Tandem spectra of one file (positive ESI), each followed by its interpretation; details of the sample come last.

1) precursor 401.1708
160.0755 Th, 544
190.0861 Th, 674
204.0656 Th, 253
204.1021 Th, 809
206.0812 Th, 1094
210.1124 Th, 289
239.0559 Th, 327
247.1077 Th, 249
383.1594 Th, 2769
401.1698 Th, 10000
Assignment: Ion C21H25N2O6+, likely [M+H]+ of C21H24N2O6; structure open. Retention 2.1 min.
Peak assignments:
  401.1698: C21H25N2O6+ (precursor)
  383.1594: C21H23N2O5+ (H2O lost)
  247.1077: C13H15N2O3+ (C8H10O3 lost)
  239.0559: C11H11O6+ (C10H14N2 lost)
  210.1124: C11H16NO3+ (C10H9NO3 lost)
  206.0812: C11H12NO3+ (C10H13NO3 lost)
  204.1021: C12H14NO2+ (C9H11NO4 lost)
  204.0656: C11H10NO3+ (C10H15NO3 lost)
  190.0861: C11H12NO2+
  160.0755: C10H10NO+

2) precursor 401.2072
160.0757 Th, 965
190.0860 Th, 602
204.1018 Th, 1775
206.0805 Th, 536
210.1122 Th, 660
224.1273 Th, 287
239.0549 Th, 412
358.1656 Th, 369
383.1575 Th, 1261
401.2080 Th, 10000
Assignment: Ion C22H29N2O5+, likely [M+H]+ of C22H28N2O5; structure open. Retention 2.1 min.
Peak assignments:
  401.2080: C22H29N2O5+ (precursor)
  358.1656: C20H24NO5+ (C2H5N lost)
  224.1273: C12H18NO3+ (C10H11NO2 lost)
  210.1122: C11H16NO3+ (C11H13NO2 lost)
  206.0805: C11H12NO3+ (C11H17NO2 lost)
  204.1018: C12H14NO2+ (C10H15NO3 lost)
  190.0860: C11H12NO2+
  160.0757: C10H10NO+

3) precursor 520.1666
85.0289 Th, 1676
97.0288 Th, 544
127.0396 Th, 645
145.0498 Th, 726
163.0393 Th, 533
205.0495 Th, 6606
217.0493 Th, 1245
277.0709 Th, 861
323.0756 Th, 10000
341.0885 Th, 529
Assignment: Ion C21H30NO14+, likely [M+NH4]+ of C21H26O14; structure open. Retention 2.0 min.
Peak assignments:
  341.0885: C15H17O9+ (C6H13NO5 lost)
  323.0756: C15H15O8+ (C6H15NO6 lost)
  277.0709: C14H13O6+
  217.0493: C12H9O4+
  205.0495: C11H9O4+
  163.0393: C9H7O3+
  145.0498: C6H9O4+
  127.0396: C6H7O3+
  97.0288: C5H5O2+
  85.0289: C4H5O2+

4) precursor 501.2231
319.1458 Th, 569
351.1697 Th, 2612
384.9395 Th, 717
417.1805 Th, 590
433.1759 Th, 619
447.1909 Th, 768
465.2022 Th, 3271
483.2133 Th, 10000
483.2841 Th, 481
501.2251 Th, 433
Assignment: Ion C26H33N2O8+, likely [M+H]+ of C26H32N2O8; structure open. Retention 2.1 min.
Peak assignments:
  501.2251: C26H33N2O8+ (precursor)
  483.2133: C26H31N2O7+ (H2O lost)
  465.2022: C26H29N2O6+ (2 H2O lost)
  447.1909: C26H27N2O5+ (3 H2O lost)
  433.1759: C25H25N2O5+ (CH8O3 lost)
  417.1805: C25H25N2O4+ (CH8O4 lost)
  351.1697: C21H23N2O3+ (C5H10O5 lost)
  319.1458: C20H19N2O2+ (C6H14O6 lost)

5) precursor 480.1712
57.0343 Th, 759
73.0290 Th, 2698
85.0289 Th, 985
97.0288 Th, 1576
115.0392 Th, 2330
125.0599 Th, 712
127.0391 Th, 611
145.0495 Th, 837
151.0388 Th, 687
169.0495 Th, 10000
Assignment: Ion C19H30NO13+, likely [M+NH4]+ of C19H26O13; structure open. Retention 2.8 min.
Peak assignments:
  169.0495: C8H9O4+
  151.0388: C8H7O3+
  145.0495: C6H9O4+
  127.0391: C6H7O3+
  125.0599: C7H9O2+
  115.0392: C5H7O3+
  97.0288: C5H5O2+
  85.0289: C4H5O2+
  73.0290: C3H5O2+
  57.0343: C3H5O+

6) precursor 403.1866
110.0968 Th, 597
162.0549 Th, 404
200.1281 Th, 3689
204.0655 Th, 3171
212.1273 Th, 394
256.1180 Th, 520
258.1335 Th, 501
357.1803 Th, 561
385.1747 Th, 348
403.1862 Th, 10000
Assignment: Ion C21H27N2O6+, likely [M+H]+ of C21H26N2O6; structure open. Retention 2.0 min.
Peak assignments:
  403.1862: C21H27N2O6+ (precursor)
  385.1747: C21H25N2O5+ (H2O lost)
  357.1803: C20H25N2O4+ (CH2O2 lost)
  258.1335: C12H20NO5+ (C9H7NO lost)
  256.1180: C12H18NO5+ (C9H9NO lost)
  212.1273: C11H18NO3+ (C10H9NO3 lost)
  204.0655: C11H10NO3+ (C10H17NO3 lost)
  200.1281: C10H18NO3+
  162.0549: C9H8NO2+
  110.0968: C7H12N+

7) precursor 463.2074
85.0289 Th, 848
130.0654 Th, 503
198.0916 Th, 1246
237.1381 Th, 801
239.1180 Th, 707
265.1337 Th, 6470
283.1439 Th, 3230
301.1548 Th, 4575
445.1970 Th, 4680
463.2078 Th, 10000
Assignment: Ion C23H31N2O8+, likely [M+H]+ of C23H30N2O8; structure open. Retention 2.1 min.
Peak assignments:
  463.2078: C23H31N2O8+ (precursor)
  445.1970: C23H29N2O7+ (H2O lost)
  301.1548: C17H21N2O3+ (C6H10O5 lost)
  283.1439: C17H19N2O2+ (C6H12O6 lost)
  265.1337: C17H17N2O+ (C6H14O7 lost)
  239.1180: C15H15N2O+
  237.1381: C16H17N2+
  198.0916: C13H12NO+
  130.0654: C9H8N+
  85.0289: C4H5O2+

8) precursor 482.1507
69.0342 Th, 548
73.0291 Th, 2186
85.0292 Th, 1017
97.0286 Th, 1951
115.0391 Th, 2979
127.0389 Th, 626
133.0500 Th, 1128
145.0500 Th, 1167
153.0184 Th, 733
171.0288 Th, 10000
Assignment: Ion C18H28NO14+, likely [M+NH4]+ of C18H24O14; structure open. Retention 2.6 min.
Peak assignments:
  171.0288: C7H7O5+
  153.0184: C7H5O4+
  145.0500: C6H9O4+
  133.0500: C5H9O4+
  127.0389: C6H7O3+
  115.0391: C5H7O3+
  97.0286: C5H5O2+
  85.0292: C4H5O2+
  73.0291: C3H5O2+
  69.0342: C4H5O+

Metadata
Organism or sample type: Ochrosia elliptica
Mass spectrometer: Orbitrap Fusion
Setting: botanical garden, adult live plants
Material: leaf
Study: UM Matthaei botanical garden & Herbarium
